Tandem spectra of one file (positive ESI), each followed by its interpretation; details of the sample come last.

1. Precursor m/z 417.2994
417.2998   100 precursor
85.0290   33 C4H5O2+
269.2263   30 C20H29+
109.1015   27 C8H13+
399.2892   25 C26H39O3+
71.0498   25 C4H7O+
95.0860   22 C7H11+
257.2263   20 C19H29+
159.1169   20 C12H15+
81.0705   19 C6H9+
121.1014   19 C9H13+
119.0858   18 C9H11+
107.0859   17 C8H11+
149.1326   16 C11H17+
201.1636   16 C15H21+
161.1324   15 C12H17+
271.2420   15 C20H31+
213.1636   14 C16H21+
Result: Composition C26H41O4+; not identified further. tR 11.0 min.

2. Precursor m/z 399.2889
399.2890   100 precursor
381.2785   27 C26H37O2+
269.2263   13
281.2264   13
295.2417   12
119.0858   12 C9H11+
95.0860   12 C7H11+
159.1168   12 C12H15+
109.1015   11 C8H13+
363.2675   11
81.0705   10 C6H9+
107.0858   9 C8H11+
121.1014   9 C9H13+
199.1481   9 C15H19+
337.2521   9
133.1013   8 C10H13+
161.1324   8 C12H17+
185.1325   8 C14H17+
Result: Level 3: related to the [M+H-H2O]+ ion of 9-acetyl-17-hydroxy-10,14-dimethyl-20-oxahexacyclo[11.9.0.0<2,10>.0<4,9>.0<14, 19>.0<19,21>]docosane, CC(=O)C12CCCCC1CC1C3CC4OC45CC(O)CCC5(C)C3CCC12C, with +CH2O (+30.0106 Da). Ion formula C26H39O3+. The link is tentative. Possibly an in-source product of scan 1. tR 11.0 min.

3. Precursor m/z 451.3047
271.2419   100 C20H31+
81.0705   64 C6H9+
121.1014   62 C9H13+
85.0289   54 C4H5O2+
161.1324   53 C12H17+
109.1015   47 C8H13+
149.1324   45 C11H17+
107.0858   42 C8H11+
163.1480   42 C12H19+
95.0860   38 C7H11+
119.0858   38 C9H11+
201.1637   38 C15H21+
215.1793   37 C16H23+
159.1168   37 C12H15+
147.1167   32 C11H15+
135.1168   29 C10H15+
173.1323   27 C13H17+
175.1479   26 C13H19+
Result: Ion formula probably C26H43O6+. tR 11.1 min.

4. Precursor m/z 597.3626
85.0289   100 C4H5O2+
71.0498   67 C4H7O+
271.2415   61
129.0547   44 C6H9O3+
109.1015   36 C8H13+
121.1013   31 C9H13+
161.1326   30 C12H17+
81.0705   29 C6H9+
119.0857   28 C9H11+
147.1168   25 C11H15+
149.1325   24 C11H17+
95.0859   24 C7H11+
107.0858   22 C8H11+
201.1635   21 C15H21+
215.1794   20 C16H23+
159.1167   20 C12H15+
175.1482   20 C13H19+
145.1009   18 C11H13+
Result: Composition C32H53O10+; not identified further. Likely class: Prenol lipids. tR 11.0 min.

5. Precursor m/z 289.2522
289.2524   100 precursor
271.2418   56 C20H31+
149.1326   30 C11H17+
231.2107   25 C17H27+
109.1015   22 C8H13+
95.0860   22 C7H11+
81.0704   21 C6H9+
121.1014   20 C9H13+
163.1480   19 C12H19+
161.1325   18 C12H17+
123.1170   18 C9H15+
175.1482   16 C13H19+
107.0859   15 C8H11+
135.1169   15 C10H15+
201.1635   12 C15H21+
147.1168   11 C11H15+
215.1792   11 C16H23+
189.1637   9 C14H21+
Result: Ion C20H33O+, likely [M+H]+ of C20H32O; structure open. Likely class: Prenol lipids. tR 11.0 min.

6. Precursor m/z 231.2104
231.2106   100 precursor
135.1169   20 C10H15+
175.1480   19 C13H19+
161.1324   17 C12H17+
149.1325   17 C11H17+
121.1014   16 C9H13+
95.0860   15 C7H11+
81.0704   12 C6H9+
109.1015   12 C8H13+
107.0858   11 C8H11+
123.1169   10 C9H15+
147.1168   6 C11H15+
93.0703   6 C7H9+
133.1013   4 C10H13+
137.1323   4 C10H17+
97.1015   4 C7H13+
119.0857   4 C9H11+
105.0701   4 C8H9+
Result: Composition C17H27+; not identified further. Possibly an in-source product of scan 5. tR 11.0 min.

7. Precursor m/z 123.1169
81.0704   100 C6H9+
123.1170   63 precursor
79.0185   22
70.0132   19
95.0860   16 C7H11+
67.0549   12 C5H7+
100.0249   10
57.0706   9 C4H9+
56.9654   9
79.0548   8 C6H7+
95.0495   4
82.0142   3
69.0704   3
54.0030   2
Result: Composition C9H15+; not identified further. tR 11.0 min.

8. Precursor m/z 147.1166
147.1169   100 precursor
119.0858   46 C9H11+
105.0703   40 C8H9+
123.9646   13
85.0289   6
91.0547   4 C7H7+
145.1013   3
55.0549   3 C4H7+
64.9279   3
124.0151   3
105.9541   3
71.0496   2
67.0548   1
111.9407   1
57.9937   1
Result: Composition C11H15+; not identified further. tR 11.0 min.

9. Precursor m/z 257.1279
257.1281   100 precursor
229.1334   49 C14H17N2O+
242.1047   19 C14H14N2O2+•
229.0972   17 C13H13N2O2+
228.0894   14 C13H12N2O2+•
212.1068   12 C14H14NO+
83.0497   9 C5H7O+
201.1636   7
201.1386   5 C13H17N2+
153.0546   5
111.0444   5 C6H7O2+
161.1326   4 C12H17+
109.1014   4 C8H13+
187.1482   4
200.0940   4
149.1326   4
95.0860   4 C7H11+
187.0865   4 C11H11N2O+
Result: Composition C15H17N2O2+; not identified further. tR 11.0 min.

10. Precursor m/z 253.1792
95.0496   100 C6H7O+
253.1797   30 precursor
235.1690   15 C15H23O2+
207.1382   9 C13H19O2+
217.1586   8 C15H21O+
137.0961   6 C9H13O+
123.1170   5 C9H15+
189.1276   5 C13H17O+
147.1169   5 C11H15+
205.1584   4 C14H21O+
95.0860   4 C7H11+
121.1012   4 C9H13+
235.1325   4
109.0652   4
157.1015   3
175.1113   3
107.0857   3
109.1015   3
Result: Composition C15H25O3+; not identified further. tR 11.1 min.

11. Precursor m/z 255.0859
83.0497   100 C5H7O+
111.0444   68 C6H7O2+
255.0861   37 precursor
127.0392   25 C6H7O3+
69.0341   25 C4H5O+
99.0444   19 C5H7O2+
85.0289   19 C4H5O2+
81.0341   18 C5H5O+
97.0288   15 C5H5O2+
109.0287   13 C6H5O2+
199.1482   10
95.0496   9 C6H7O+
55.0549   7 C4H7+
109.1016   7 C8H13+
57.0341   6 C3H5O+
95.0860   6 C7H11+
71.0498   6 C4H7O+
81.0704   6 C6H9+
Result: Composition C12H15O6+; not identified further. tR 11.0 min.

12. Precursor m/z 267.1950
249.1848   100 C16H25O2+
121.1015   34 C9H13+
137.0962   28 C9H13O+
267.1951   27 precursor
133.1014   26 C10H13+
231.1744   25 C16H23O+
213.1637   21 C16H21+
220.9059   20
151.1118   19 C10H15O+
107.0858   18 C8H11+
81.0705   17 C6H9+
135.1169   16 C10H15+
202.8954   15
83.0861   14 C6H11+
95.0860   13 C7H11+
194.1339   13
93.0704   13 C7H9+
147.1168   12 C11H15+
Result: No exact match. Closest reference: FA 18:2;O3 ([M+H-2H2O]+ 293.2111), shifted by -26.0157 (-C2H2). Ion formula C16H27O3+. Treat the relationship as a lead only. tR 11.1 min.

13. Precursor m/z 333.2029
315.1932   100 C18H28NaO3+
333.2037   58 precursor
309.8694   11
286.8535   5
217.7881   4
203.1411   3
81.0701   3
201.0430   3
181.7773   3
Result: Composition C18H30NaO4+; not identified further. Another ion of the same compound would help confirm this. tR 11.3 min.

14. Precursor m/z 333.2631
279.2317   100 C18H31O2+
95.0860   36 C7H11+
261.2210   33 C18H29O+
81.0704   32 C6H9+
109.1015   25 C8H13+
67.0549   18 C5H7+
123.1171   17 C9H15+
243.2105   14 C18H27+
135.1170   13 C10H15+
297.2422   13 C18H33O3+
121.1014   11 C9H13+
69.0706   10 C5H9+
83.0860   9 C6H11+
137.1324   9 C10H17+
147.1165   9 C11H15+
161.1326   8 C12H17+
173.1324   7 C13H17+
93.0704   7 C7H9+
Result: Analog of 13,14-dihydro Prostaglandin F1-alpha (CCCCCC(O)CCC1C(O)CC(O)C1CCCCCCC(=O)O); mass difference -26.0157, -C2H2. That gives C18H36O5 ([M+H]+). Probably C2H2 fewer; the site is not known. The formula is firmer than the structure. tR 11.0 min.

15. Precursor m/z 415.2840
415.2839   100 precursor
397.2738   38 C26H37O3+
281.2264   16
119.0856   16 C9H11+
81.0704   14 C6H9+
121.1014   13 C9H13+
161.1325   12 C12H17+
109.1013   12 C8H13+
379.2644   12 C26H35O2+
107.0859   12 C8H11+
95.0861   11 C7H11+
269.2261   11
159.1170   10 C12H15+
149.1326   9 C11H17+
213.1636   9 C16H21+
173.1326   8 C13H17+
267.2102   8
145.1013   8 C11H13+
Result: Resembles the [M+H]+ spectrum of 9-acetyl-17-hydroxy-10,14-dimethyl-20-oxahexacyclo[11.9.0.0<2,10>.0<4,9>.0<14, 19>.0<19,21>]docosane (CC(=O)C12CCCCC1CC1C3CC4OC45CC(O)CCC5(C)C3CCC12C, m/z 387.2894); the precursor differs by +CO. Likely C26H38O4, observed as [M+H]+. The scaffold is a hypothesis. tR 11.1 min.

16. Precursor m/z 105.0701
105.0703   100 precursor
79.0548   19 C6H7+
103.0546   14
95.0496   7
77.0391   2 C6H5+
53.0392   2 C4H5+
Result: Composition C8H9+; not identified further. tR 11.0 min.

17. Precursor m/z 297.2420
279.2317   100 C18H31O2+
95.0860   30 C7H11+
81.0704   30 C6H9+
261.2210   29 C18H29O+
109.1015   24 C8H13+
67.0549   17 C5H7+
121.1014   13 C9H13+
297.2420   13 precursor
123.1170   13 C9H15+
135.1169   12 C10H15+
243.2107   11 C18H27+
69.0705   8 C5H9+
147.1168   8 C11H15+
137.1326   8 C10H17+
133.1013   8 C10H13+
107.0859   7 C8H11+
161.1325   7 C12H17+
83.0860   6 C6H11+
Result: Composition C18H33O3+; not identified further. tR 11.0 min.

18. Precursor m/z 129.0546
71.0497   100 C4H7O+
85.0289   71 C4H5O2+
111.0444   32 C6H7O2+
83.0498   28 C5H7O+
57.0343   18 C3H5O+
129.0551   14 precursor
99.0447   8 C5H7O2+
70.0919   4
83.0930   4
55.0549   4 C4H7+
Result: Composition C6H9O3+; not identified further. tR 11.0 min.

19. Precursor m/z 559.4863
559.4872   100 precursor
95.0860   39 C7H11+
109.1015   33 C8H13+
81.0705   28 C6H9+
107.0859   26 C8H11+
121.1014   25 C9H13+
135.1169   25 C10H15+
149.1325   24 C11H17+
541.4774   19 C40H61+
119.0858   18 C9H11+
93.0703   17 C7H9+
161.1325   16 C12H17+
147.1168   16 C11H15+
123.1170   15 C9H15+
163.1481   14 C12H19+
159.1167   14 C12H15+
203.1793   14 C15H23+
175.1480   13 C13H19+
Result: Best formula C40H62O as [M+H]+; not identified further. tR 11.0 min.

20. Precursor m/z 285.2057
249.1847   100 C16H25O2+
121.1014   29 C9H13+
81.0705   28 C6H9+
267.2108   20
107.0859   19 C8H11+
93.0704   18 C7H9+
147.1169   17
133.1013   15 C10H13+
231.1744   13 C16H23O+
135.1169   13 C10H15+
119.0857   12 C9H11+
175.1484   12 C13H19+
213.1635   11 C16H21+
233.8999   11
261.8946   11
95.0860   10 C7H11+
109.1016   9 C8H13+
137.0960   9 C9H13O+
Result: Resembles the [M+H]+ spectrum of PGE1 alcohol (CCCCCC(O)C=CC1C(O)CC(=O)C1CCCCCCCO, m/z 341.2686); the precursor differs by -C4H8. That gives C16H28O4 ([M+H]+). The link is tentative. tR 11.1 min.

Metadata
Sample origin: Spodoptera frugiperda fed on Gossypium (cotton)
Mass spectrometer: Q Exactive
Preparation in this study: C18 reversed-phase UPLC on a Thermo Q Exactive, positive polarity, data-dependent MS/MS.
Material: larval faeces
Method: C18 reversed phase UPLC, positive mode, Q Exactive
Study: Massive Cotton pos gutcontent faeces
Repository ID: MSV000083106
